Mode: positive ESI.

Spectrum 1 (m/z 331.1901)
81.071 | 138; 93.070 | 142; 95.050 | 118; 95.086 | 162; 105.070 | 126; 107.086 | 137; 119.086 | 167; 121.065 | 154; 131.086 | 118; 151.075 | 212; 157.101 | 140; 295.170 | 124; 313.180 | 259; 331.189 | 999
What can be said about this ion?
Ion formula C20H27O4+; adduct and structure open. Confidence 0.99. Retention 7.4 min.

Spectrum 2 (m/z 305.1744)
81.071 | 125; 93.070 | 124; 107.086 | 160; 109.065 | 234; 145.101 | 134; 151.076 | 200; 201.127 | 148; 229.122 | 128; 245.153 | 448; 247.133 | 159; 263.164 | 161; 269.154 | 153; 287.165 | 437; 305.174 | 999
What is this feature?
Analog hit: Dihydroartemisinin | CC1CCC2C(C)C(O)OC3OC4(C)CCC1C32OO4 | [M+H-2H2O]+ | delta +56.0262 | +C3H4O. Ion formula C18H25O4+. The scaffold is a hypothesis. Retention 7.4 min.

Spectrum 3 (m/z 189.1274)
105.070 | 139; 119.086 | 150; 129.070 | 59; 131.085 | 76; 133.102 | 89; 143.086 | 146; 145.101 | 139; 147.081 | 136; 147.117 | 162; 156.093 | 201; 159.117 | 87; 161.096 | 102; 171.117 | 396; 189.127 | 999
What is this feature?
Ion formula C13H17O+; adduct and structure open. Confidence 1.00. Retention 7.4 min.

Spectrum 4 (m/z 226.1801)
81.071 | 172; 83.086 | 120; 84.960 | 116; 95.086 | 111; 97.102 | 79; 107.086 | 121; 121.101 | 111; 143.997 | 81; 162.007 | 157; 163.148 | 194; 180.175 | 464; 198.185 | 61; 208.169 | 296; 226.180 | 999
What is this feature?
Ion formula C13H24NO2+; adduct and structure open. Confidence 1.00. Retention 7.4 min.

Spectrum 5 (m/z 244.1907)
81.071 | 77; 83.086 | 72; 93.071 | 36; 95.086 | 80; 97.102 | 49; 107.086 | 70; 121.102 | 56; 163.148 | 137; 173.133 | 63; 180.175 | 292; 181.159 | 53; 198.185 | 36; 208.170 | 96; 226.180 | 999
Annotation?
Ion C13H26NO3+, likely [M+H]+ of C13H25NO3; structure open. Likely class: Fatty Acyls. Confidence 0.99. Retention 7.4 min.
Chance of each structure for C13H25NO3 [M+H]+: 13-amino-13-oxotridecanoic acid, NC(=O)CCCCCCCCCCCC(=O)O (in silico), p=0.21; something else, p=0.79

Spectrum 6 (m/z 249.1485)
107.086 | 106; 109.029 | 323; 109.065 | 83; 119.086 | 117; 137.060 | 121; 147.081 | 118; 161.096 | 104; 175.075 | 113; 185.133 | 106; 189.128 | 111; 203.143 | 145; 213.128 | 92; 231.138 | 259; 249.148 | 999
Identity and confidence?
Ion C15H21O3+, likely [M+H]+ of C15H20O3; structure open. Confidence 0.83. Retention 7.4 min.

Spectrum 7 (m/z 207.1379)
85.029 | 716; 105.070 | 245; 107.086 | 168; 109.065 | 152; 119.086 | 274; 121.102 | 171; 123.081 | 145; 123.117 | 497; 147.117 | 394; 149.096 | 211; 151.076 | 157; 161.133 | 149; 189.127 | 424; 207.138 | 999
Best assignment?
Ion formula C13H19O2+; adduct and structure open. Confidence 1.00. Retention 7.5 min.

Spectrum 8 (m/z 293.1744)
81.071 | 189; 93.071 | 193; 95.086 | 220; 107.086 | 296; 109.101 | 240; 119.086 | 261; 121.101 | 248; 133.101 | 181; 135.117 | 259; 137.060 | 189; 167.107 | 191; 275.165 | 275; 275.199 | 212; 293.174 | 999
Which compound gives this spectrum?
Ion formula C17H25O4+; adduct and structure open. Confidence 0.99. Retention 7.5 min.

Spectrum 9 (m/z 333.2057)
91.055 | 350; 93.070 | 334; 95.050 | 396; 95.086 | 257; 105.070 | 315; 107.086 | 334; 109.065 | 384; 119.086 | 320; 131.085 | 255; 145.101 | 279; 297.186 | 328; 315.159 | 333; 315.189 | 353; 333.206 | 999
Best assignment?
Ion formula C20H29O4+; adduct and structure open. Confidence 1.00. Retention 7.5 min.

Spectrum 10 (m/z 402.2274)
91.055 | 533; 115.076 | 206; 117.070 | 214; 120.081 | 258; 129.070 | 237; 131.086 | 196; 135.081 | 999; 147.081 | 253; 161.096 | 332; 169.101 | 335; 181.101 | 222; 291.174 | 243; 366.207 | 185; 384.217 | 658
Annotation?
Ion formula C23H32NO5+; adduct and structure open. Confidence 0.97. Retention 7.5 min.

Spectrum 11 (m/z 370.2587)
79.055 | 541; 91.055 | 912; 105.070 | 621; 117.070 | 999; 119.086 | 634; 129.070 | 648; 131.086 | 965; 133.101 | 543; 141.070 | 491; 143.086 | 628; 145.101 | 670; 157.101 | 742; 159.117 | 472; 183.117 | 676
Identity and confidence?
Ion formula C20H36NO5+; adduct and structure open. Confidence 1.00. Retention 7.6 min.

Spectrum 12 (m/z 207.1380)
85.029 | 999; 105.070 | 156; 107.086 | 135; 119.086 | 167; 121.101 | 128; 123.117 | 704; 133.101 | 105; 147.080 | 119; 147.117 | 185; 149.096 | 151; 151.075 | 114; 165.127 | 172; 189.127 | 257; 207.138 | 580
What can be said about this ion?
Ion formula C13H19O2+; adduct and structure open. Confidence 1.00. Retention 7.6 min.

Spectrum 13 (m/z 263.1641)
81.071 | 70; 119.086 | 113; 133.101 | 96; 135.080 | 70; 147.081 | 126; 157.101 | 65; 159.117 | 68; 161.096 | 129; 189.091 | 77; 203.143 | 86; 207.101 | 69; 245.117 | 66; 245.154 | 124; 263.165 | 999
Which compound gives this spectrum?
Ion formula C16H23O3+; adduct and structure open. Confidence 1.00. Retention 7.6 min.

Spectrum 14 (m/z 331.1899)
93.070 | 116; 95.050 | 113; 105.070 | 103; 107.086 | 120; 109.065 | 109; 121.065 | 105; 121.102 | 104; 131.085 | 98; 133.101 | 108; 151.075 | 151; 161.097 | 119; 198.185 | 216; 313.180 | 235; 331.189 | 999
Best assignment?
Ion formula C20H27O4+; adduct and structure open. Confidence 1.00. Retention 7.6 min.

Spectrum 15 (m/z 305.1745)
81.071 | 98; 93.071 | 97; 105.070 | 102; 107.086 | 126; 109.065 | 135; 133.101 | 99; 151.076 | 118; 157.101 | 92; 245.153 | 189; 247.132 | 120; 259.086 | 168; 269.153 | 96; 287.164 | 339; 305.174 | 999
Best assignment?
Ion formula C18H25O4+; adduct and structure open. Confidence 1.00. Retention 7.6 min.

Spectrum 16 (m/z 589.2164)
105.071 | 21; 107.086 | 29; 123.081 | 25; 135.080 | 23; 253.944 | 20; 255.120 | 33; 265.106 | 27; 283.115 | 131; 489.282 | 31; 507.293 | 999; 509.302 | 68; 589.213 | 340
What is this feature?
No annotation. Retention 7.6 min.

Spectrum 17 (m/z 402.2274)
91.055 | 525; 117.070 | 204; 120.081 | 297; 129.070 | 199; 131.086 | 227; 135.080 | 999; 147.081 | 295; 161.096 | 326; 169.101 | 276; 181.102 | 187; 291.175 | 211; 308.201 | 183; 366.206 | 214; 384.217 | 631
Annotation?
Ion formula C23H32NO5+; adduct and structure open. Confidence 0.97. Retention 7.6 min.

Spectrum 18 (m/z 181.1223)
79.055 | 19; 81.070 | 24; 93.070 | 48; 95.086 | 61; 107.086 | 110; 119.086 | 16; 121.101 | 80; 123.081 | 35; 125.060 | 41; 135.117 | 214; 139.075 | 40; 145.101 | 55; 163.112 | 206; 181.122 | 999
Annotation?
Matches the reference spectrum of Dihydroactinidiolide. Formula C11H16O2, ion [M+H]+, structure CC1(C)CCCC2(C)OC(=O)C=C12. A positional isomer or stereoisomer could give the same spectrum. Retention 7.7 min.

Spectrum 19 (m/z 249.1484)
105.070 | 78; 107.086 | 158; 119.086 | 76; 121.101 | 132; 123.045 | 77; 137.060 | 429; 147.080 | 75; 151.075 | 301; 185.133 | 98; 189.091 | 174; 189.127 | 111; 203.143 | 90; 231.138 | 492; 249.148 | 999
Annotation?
Ion C15H21O3+, likely [M+H]+ of C15H20O3; structure open. Confidence 0.95. Retention 7.7 min.

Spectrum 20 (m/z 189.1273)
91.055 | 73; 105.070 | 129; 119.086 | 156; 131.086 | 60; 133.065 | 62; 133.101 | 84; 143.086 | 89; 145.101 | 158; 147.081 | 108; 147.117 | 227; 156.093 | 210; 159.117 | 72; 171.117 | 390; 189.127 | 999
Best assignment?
Ion formula C13H17O+; adduct and structure open. Confidence 1.00. Retention 7.7 min.

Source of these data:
Source given for the study: environmental samples
MS platform: Q Exactive
Material: seawater dissolved organic matter
Method: positive mode
Extract: PPL solid-phase extraction
Study: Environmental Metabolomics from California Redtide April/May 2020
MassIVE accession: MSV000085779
